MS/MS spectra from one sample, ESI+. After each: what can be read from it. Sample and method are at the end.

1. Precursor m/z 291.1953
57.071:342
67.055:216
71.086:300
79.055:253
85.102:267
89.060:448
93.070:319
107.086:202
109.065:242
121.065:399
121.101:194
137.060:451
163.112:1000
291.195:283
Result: The ion is C18H27O3+. Confidence 0.99. Retention 692 s.
Peak assignments: 57.071 = C4H9+ | 67.055 = C5H7+ | 71.086 = C5H11+ | 79.055 = C6H7+ | 85.102 = C6H13+ | 93.070 = C7H9+ | 107.086 = C8H11+ | 109.065 = C7H9O+ | 121.065 = C8H9O+ | 121.101 = C9H13+ | 137.060 = C8H9O2+ | 163.112 = C11H15O+ | 291.195 = C18H27O3+ (precursor)

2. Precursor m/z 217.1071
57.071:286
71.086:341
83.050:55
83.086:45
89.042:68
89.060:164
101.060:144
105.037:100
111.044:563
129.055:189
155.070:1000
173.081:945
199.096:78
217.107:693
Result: The ion is C10H17O5+. Confidence 0.99. Retention 692 s.
Peak assignments: 57.071 = C4H9+ | 71.086 = C5H11+ | 83.050 = C5H7O+ | 83.086 = C6H11+ | 89.060 = C4H9O2+ | 101.060 = C5H9O2+ | 111.044 = C6H7O2+ | 129.055 = C6H9O3+ | 155.070 = C8H11O3+ | 173.081 = C8H13O4+ | 199.096 = C10H15O4+ | 217.107 = C10H17O5+ (precursor)

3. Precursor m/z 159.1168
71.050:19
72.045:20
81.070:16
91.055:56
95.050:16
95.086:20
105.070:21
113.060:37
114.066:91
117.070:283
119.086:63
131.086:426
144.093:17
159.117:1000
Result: The ion is C12H15+. Possibly formed in the source. Confidence 0.97. Retention 695 s.
Peak assignments: 91.055 = C7H7+ | 95.086 = C7H11+ | 105.070 = C8H9+ | 117.070 = C9H9+ | 119.086 = C9H11+ | 131.086 = C10H11+ | 159.117 = C12H15+ (precursor)

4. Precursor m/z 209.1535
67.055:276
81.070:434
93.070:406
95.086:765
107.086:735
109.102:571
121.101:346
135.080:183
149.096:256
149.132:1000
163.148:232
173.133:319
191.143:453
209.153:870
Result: The ion is C13H21O2+. Confidence 1.00. Retention 698 s.
Peak assignments: 67.055 = C5H7+ | 81.070 = C6H9+ | 93.070 = C7H9+ | 95.086 = C7H11+ | 107.086 = C8H11+ | 109.102 = C8H13+ | 121.101 = C9H13+ | 135.080 = C9H11O+ | 149.096 = C10H13O+ | 149.132 = C11H17+ | 163.148 = C12H19+ | 173.133 = C13H17+ | 191.143 = C13H19O+ | 209.153 = C13H21O2+ (precursor)

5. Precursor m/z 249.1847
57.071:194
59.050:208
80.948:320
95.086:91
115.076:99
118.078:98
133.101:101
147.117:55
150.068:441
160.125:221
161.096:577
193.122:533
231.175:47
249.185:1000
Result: The ion is C16H25O2+. Confidence 0.99. Retention 701 s.
Peak assignments: 57.071 = C4H9+ | 59.050 = C3H7O+ | 95.086 = C7H11+ | 115.076 = C6H11O2+ | 118.078 = C9H10+• | 133.101 = C10H13+ | 147.117 = C11H15+ | 150.068 = C9H10O2+• | 160.125 = C12H16+• | 161.096 = C11H13O+ | 193.122 = C12H17O2+ | 231.175 = C16H23O+ | 249.185 = C16H25O2+ (precursor)

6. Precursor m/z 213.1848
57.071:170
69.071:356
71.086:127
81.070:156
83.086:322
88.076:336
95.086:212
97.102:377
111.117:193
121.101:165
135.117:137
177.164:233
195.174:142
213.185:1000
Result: The ion is C13H25O2+. Confidence 0.99. Retention 711 s.
Peak assignments: 57.071 = C4H9+ | 69.071 = C5H9+ | 71.086 = C5H11+ | 81.070 = C6H9+ | 83.086 = C6H11+ | 95.086 = C7H11+ | 97.102 = C7H13+ | 111.117 = C8H15+ | 135.117 = C10H15+ | 177.164 = C13H21+ | 195.174 = C13H23O+ | 213.185 = C13H25O2+ (precursor)

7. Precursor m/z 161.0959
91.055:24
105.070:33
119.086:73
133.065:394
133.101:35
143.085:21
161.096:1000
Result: The ion is C11H13O+. Confidence 1.00. Retention 714 s.
Peak assignments: 91.055 = C7H7+ | 105.070 = C8H9+ | 119.086 = C9H11+ | 133.065 = C9H9O+ | 133.101 = C10H13+ | 143.085 = C11H11+ | 161.096 = C11H13O+ (precursor)

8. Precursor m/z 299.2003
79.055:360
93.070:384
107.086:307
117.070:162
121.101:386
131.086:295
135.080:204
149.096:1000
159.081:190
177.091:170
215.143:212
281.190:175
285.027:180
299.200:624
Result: The ion is C20H27O2+. Confidence 0.99. Retention 722 s.
Peak assignments: 79.055 = C6H7+ | 93.070 = C7H9+ | 107.086 = C8H11+ | 117.070 = C9H9+ | 121.101 = C9H13+ | 131.086 = C10H11+ | 135.080 = C9H11O+ | 149.096 = C10H13O+ | 159.081 = C11H11O+ | 177.091 = C11H13O2+ | 215.143 = C15H19O+ | 281.190 = C20H25O+ | 299.200 = C20H27O2+ (precursor)

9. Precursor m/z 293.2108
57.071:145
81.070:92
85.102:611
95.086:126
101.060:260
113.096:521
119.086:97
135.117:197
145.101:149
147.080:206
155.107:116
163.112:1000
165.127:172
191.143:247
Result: The ion is C18H29O3+. Possibly formed in the source. Confidence 1.00. Retention 728 s.
Peak assignments: 57.071 = C4H9+ | 81.070 = C6H9+ | 85.102 = C6H13+ | 95.086 = C7H11+ | 101.060 = C5H9O2+ | 113.096 = C7H13O+ | 119.086 = C9H11+ | 135.117 = C10H15+ | 145.101 = C11H13+ | 147.080 = C10H11O+ | 155.107 = C9H15O2+ | 163.112 = C11H15O+ | 165.127 = C11H17O+ | 191.143 = C13H19O+

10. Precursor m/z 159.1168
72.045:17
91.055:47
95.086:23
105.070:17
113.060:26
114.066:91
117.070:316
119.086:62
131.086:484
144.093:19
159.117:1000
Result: The ion is C12H15+. Confidence 0.97. Retention 732 s.
Peak assignments: 91.055 = C7H7+ | 95.086 = C7H11+ | 117.070 = C9H9+ | 119.086 = C9H11+ | 131.086 = C10H11+ | 159.117 = C12H15+ (precursor)

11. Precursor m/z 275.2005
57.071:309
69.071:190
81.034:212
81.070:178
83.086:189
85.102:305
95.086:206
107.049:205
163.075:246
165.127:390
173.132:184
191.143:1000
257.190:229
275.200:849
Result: The ion is C18H27O2+. Confidence 1.00. Retention 738 s.
Peak assignments: 57.071 = C4H9+ | 69.071 = C5H9+ | 81.034 = C5H5O+ | 81.070 = C6H9+ | 83.086 = C6H11+ | 85.102 = C6H13+ | 95.086 = C7H11+ | 107.049 = C7H7O+ | 163.075 = C10H11O2+ | 165.127 = C11H17O+ | 173.132 = C13H17+ | 191.143 = C13H19O+ | 275.200 = C18H27O2+ (precursor)

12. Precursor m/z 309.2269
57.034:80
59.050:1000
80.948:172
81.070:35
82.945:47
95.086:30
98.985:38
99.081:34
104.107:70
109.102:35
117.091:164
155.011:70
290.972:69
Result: Ion C15H33O6+, likely [M+H]+ of C15H32O6; structure open. Confidence 0.91. Retention 741 s.
Ranked candidates for C15H32O6 [M+H]+: PPG (5), CC(O)COC(C)COC(C)COC(C)COC(C)CO, p=0.30 | CC(O)COCC(C)OC(C)COCC(C)OC(C)CO, p=0.05 | CC(O)COC(C)COCC(C)OCC(C)OCC(C)O, p=0.03 | other, p=0.62
Peak assignments: 57.034 = C3H5O+ | 59.050 = C3H7O+ | 117.091 = C6H13O2+

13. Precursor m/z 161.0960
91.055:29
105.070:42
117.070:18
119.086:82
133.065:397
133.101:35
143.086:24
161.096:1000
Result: The ion is C11H13O+. Confidence 1.00. Retention 747 s.
Peak assignments: 91.055 = C7H7+ | 105.070 = C8H9+ | 117.070 = C9H9+ | 119.086 = C9H11+ | 133.065 = C9H9O+ | 133.101 = C10H13+ | 143.086 = C11H11+ | 161.096 = C11H13O+ (precursor)

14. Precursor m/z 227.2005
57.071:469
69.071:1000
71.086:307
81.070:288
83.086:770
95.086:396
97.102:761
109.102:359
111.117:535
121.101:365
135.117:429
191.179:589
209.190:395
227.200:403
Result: The ion is C14H27O2+. Confidence 1.00. Retention 751 s.
Peak assignments: 57.071 = C4H9+ | 69.071 = C5H9+ | 71.086 = C5H11+ | 81.070 = C6H9+ | 83.086 = C6H11+ | 95.086 = C7H11+ | 97.102 = C7H13+ | 109.102 = C8H13+ | 111.117 = C8H15+ | 121.101 = C9H13+ | 191.179 = C14H23+ | 209.190 = C14H25O+ | 227.200 = C14H27O2+ (precursor)

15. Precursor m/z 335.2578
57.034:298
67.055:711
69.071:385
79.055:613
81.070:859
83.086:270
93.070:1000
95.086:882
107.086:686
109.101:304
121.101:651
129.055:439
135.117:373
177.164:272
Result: The ion is C21H35O3+. Possibly formed in the source. Confidence 1.00. Retention 755 s.
Peak assignments: 57.034 = C3H5O+ | 67.055 = C5H7+ | 69.071 = C5H9+ | 79.055 = C6H7+ | 81.070 = C6H9+ | 83.086 = C6H11+ | 93.070 = C7H9+ | 95.086 = C7H11+ | 107.086 = C8H11+ | 109.101 = C8H13+ | 121.101 = C9H13+ | 129.055 = C6H9O3+ | 135.117 = C10H15+ | 177.164 = C13H21+

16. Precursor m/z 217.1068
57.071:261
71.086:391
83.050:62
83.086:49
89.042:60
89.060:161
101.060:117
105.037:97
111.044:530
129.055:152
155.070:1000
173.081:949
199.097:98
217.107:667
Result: The ion is C10H17O5+. Confidence 0.99. Retention 764 s.
Peak assignments: 57.071 = C4H9+ | 71.086 = C5H11+ | 83.050 = C5H7O+ | 83.086 = C6H11+ | 89.060 = C4H9O2+ | 101.060 = C5H9O2+ | 111.044 = C6H7O2+ | 129.055 = C6H9O3+ | 155.070 = C8H11O3+ | 173.081 = C8H13O4+ | 199.097 = C10H15O4+ | 217.107 = C10H17O5+ (precursor)

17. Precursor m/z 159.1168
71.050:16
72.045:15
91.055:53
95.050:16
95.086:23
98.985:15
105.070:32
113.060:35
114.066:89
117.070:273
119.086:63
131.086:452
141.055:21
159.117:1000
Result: The ion is C12H15+. Confidence 0.97. Retention 767 s.
Peak assignments: 91.055 = C7H7+ | 95.086 = C7H11+ | 105.070 = C8H9+ | 117.070 = C9H9+ | 119.086 = C9H11+ | 131.086 = C10H11+ | 159.117 = C12H15+ (precursor)

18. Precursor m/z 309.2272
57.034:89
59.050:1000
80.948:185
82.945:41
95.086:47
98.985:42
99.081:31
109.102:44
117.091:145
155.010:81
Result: Ion C15H33O6+, likely [M+H]+ of C15H32O6; structure open. Confidence 0.92. Retention 774 s.
Ranked candidates for C15H32O6 [M+H]+: PPG (5), CC(O)COC(C)COC(C)COC(C)COC(C)CO, p=0.30 | CC(O)COCC(C)OC(C)COCC(C)OC(C)CO, p=0.05 | CC(O)COC(C)COCC(C)OCC(C)OCC(C)O, p=0.03 | other, p=0.62
Peak assignments: 57.034 = C3H5O+ | 59.050 = C3H7O+ | 95.086 = C7H11+ | 109.102 = C8H13+ | 117.091 = C6H13O2+

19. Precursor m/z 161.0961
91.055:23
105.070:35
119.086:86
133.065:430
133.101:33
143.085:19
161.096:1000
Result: The ion is C11H13O+. Confidence 1.00. Retention 780 s.
Peak assignments: 91.055 = C7H7+ | 105.070 = C8H9+ | 119.086 = C9H11+ | 133.065 = C9H9O+ | 133.101 = C10H13+ | 143.085 = C11H11+ | 161.096 = C11H13O+ (precursor)

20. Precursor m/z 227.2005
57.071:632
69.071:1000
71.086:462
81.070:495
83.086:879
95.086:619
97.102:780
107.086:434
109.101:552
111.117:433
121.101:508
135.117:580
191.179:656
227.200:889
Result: The ion is C14H27O2+. Confidence 1.00. Retention 784 s.
Peak assignments: 57.071 = C4H9+ | 69.071 = C5H9+ | 71.086 = C5H11+ | 81.070 = C6H9+ | 83.086 = C6H11+ | 95.086 = C7H11+ | 97.102 = C7H13+ | 107.086 = C8H11+ | 109.101 = C8H13+ | 111.117 = C8H15+ | 121.101 = C9H13+ | 191.179 = C14H23+ | 227.200 = C14H27O2+ (precursor)

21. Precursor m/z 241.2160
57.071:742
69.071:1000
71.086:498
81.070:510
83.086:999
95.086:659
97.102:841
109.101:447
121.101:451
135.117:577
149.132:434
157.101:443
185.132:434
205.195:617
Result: The ion is C15H29O2+. Confidence 1.00. Retention 804 s.
Peak assignments: 57.071 = C4H9+ | 69.071 = C5H9+ | 71.086 = C5H11+ | 81.070 = C6H9+ | 83.086 = C6H11+ | 95.086 = C7H11+ | 97.102 = C7H13+ | 109.101 = C8H13+ | 121.101 = C9H13+ | 205.195 = C15H25+

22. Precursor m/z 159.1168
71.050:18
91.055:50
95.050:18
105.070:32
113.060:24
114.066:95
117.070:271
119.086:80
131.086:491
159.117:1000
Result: The ion is C12H15+. Confidence 0.97. Retention 807 s.
Peak assignments: 91.055 = C7H7+ | 105.070 = C8H9+ | 117.070 = C9H9+ | 119.086 = C9H11+ | 131.086 = C10H11+ | 159.117 = C12H15+ (precursor)

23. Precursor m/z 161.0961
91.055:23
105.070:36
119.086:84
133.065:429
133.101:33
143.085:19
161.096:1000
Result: The ion is C11H13O+. Confidence 1.00. Retention 813 s.
Peak assignments: 91.055 = C7H7+ | 105.070 = C8H9+ | 119.086 = C9H11+ | 133.065 = C9H9O+ | 133.101 = C10H13+ | 143.085 = C11H11+ | 161.096 = C11H13O+ (precursor)

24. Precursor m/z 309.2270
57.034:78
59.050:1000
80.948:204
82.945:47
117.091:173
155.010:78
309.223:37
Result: Ion C15H33O6+, likely [M+H]+ of C15H32O6; structure open. Likely class: Organooxygen compounds. Confidence 0.92. Retention 820 s.
Ranked candidates for C15H32O6 [M+H]+: PPG (5), CC(O)COC(C)COC(C)COC(C)COC(C)CO, p=0.30 | CC(O)COCC(C)OC(C)COCC(C)OC(C)CO, p=0.05 | CC(O)COC(C)COCC(C)OCC(C)OCC(C)O, p=0.03 | other, p=0.62
Peak assignments: 57.034 = C3H5O+ | 59.050 = C3H7O+ | 117.091 = C6H13O2+

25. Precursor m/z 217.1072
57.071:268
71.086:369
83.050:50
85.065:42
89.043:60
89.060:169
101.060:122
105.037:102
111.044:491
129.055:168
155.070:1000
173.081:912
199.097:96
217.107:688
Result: The ion is C10H17O5+. Confidence 0.99. Retention 830 s.
Peak assignments: 57.071 = C4H9+ | 71.086 = C5H11+ | 83.050 = C5H7O+ | 85.065 = C5H9O+ | 89.060 = C4H9O2+ | 101.060 = C5H9O2+ | 111.044 = C6H7O2+ | 129.055 = C6H9O3+ | 155.070 = C8H11O3+ | 173.081 = C8H13O4+ | 199.097 = C10H15O4+ | 217.107 = C10H17O5+ (precursor)

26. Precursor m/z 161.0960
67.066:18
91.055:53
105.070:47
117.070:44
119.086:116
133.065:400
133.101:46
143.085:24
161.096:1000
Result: The ion is C11H13O+. Confidence 1.00. Retention 846 s.
Peak assignments: 91.055 = C7H7+ | 105.070 = C8H9+ | 117.070 = C9H9+ | 119.086 = C9H11+ | 133.065 = C9H9O+ | 133.101 = C10H13+ | 143.085 = C11H11+ | 161.096 = C11H13O+ (precursor)

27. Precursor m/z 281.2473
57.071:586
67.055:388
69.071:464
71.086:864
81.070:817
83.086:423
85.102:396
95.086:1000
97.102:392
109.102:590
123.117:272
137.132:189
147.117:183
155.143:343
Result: The ion is C18H33O2+. Confidence 1.00. Retention 853 s.
Peak assignments: 57.071 = C4H9+ | 67.055 = C5H7+ | 69.071 = C5H9+ | 71.086 = C5H11+ | 81.070 = C6H9+ | 83.086 = C6H11+ | 85.102 = C6H13+ | 95.086 = C7H11+ | 97.102 = C7H13+ | 109.102 = C8H13+ | 123.117 = C9H15+ | 137.132 = C10H17+ | 147.117 = C11H15+ | 155.143 = C10H19O+

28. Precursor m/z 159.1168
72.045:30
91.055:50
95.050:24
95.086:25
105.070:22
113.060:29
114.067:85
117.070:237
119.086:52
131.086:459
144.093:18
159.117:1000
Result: The ion is C12H15+. Possibly formed in the source. Confidence 0.97. Retention 854 s.
Peak assignments: 91.055 = C7H7+ | 95.086 = C7H11+ | 105.070 = C8H9+ | 117.070 = C9H9+ | 119.086 = C9H11+ | 131.086 = C10H11+ | 159.117 = C12H15+ (precursor)

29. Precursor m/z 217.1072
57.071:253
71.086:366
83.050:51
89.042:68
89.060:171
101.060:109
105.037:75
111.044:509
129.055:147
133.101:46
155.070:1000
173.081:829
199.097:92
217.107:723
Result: The ion is C10H17O5+. Confidence 0.99. Retention 867 s.
Peak assignments: 57.071 = C4H9+ | 71.086 = C5H11+ | 83.050 = C5H7O+ | 89.060 = C4H9O2+ | 101.060 = C5H9O2+ | 111.044 = C6H7O2+ | 129.055 = C6H9O3+ | 155.070 = C8H11O3+ | 173.081 = C8H13O4+ | 199.097 = C10H15O4+ | 217.107 = C10H17O5+ (precursor)

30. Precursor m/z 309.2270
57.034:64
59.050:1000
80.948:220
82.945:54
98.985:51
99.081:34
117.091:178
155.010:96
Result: Ion C15H33O6+, likely [M+H]+ of C15H32O6; structure open. Confidence 0.92. Retention 877 s.
Ranked candidates for C15H32O6 [M+H]+: PPG (5), CC(O)COC(C)COC(C)COC(C)COC(C)CO, p=0.30 | CC(O)COCC(C)OC(C)COCC(C)OC(C)CO, p=0.05 | CC(O)COC(C)COCC(C)OCC(C)OCC(C)O, p=0.03 | other, p=0.62
Peak assignments: 57.034 = C3H5O+ | 59.050 = C3H7O+ | 117.091 = C6H13O2+

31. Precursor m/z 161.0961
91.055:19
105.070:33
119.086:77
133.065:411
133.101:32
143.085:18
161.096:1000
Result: The ion is C11H13O+. Confidence 1.00. Retention 879 s.
Peak assignments: 91.055 = C7H7+ | 105.070 = C8H9+ | 119.086 = C9H11+ | 133.065 = C9H9O+ | 133.101 = C10H13+ | 143.085 = C11H11+ | 161.096 = C11H13O+ (precursor)

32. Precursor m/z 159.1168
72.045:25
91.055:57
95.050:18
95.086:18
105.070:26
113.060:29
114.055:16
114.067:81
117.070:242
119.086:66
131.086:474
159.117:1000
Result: The ion is C12H15+. Confidence 0.97. Retention 887 s.
Peak assignments: 91.055 = C7H7+ | 105.070 = C8H9+ | 117.070 = C9H9+ | 119.086 = C9H11+ | 131.086 = C10H11+ | 159.117 = C12H15+ (precursor)

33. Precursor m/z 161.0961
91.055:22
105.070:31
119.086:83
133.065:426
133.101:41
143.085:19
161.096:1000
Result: The ion is C11H13O+. Confidence 1.00. Retention 912 s.
Peak assignments: 91.055 = C7H7+ | 105.070 = C8H9+ | 119.086 = C9H11+ | 133.065 = C9H9O+ | 133.101 = C10H13+ | 143.085 = C11H11+ | 161.096 = C11H13O+ (precursor)

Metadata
Study organism: Bathymodiolus antarcticus|1684310
MS platform: Q Exactive
Preparation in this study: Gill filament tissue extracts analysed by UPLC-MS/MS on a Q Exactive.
Sample metadata: material: gill filament
Title: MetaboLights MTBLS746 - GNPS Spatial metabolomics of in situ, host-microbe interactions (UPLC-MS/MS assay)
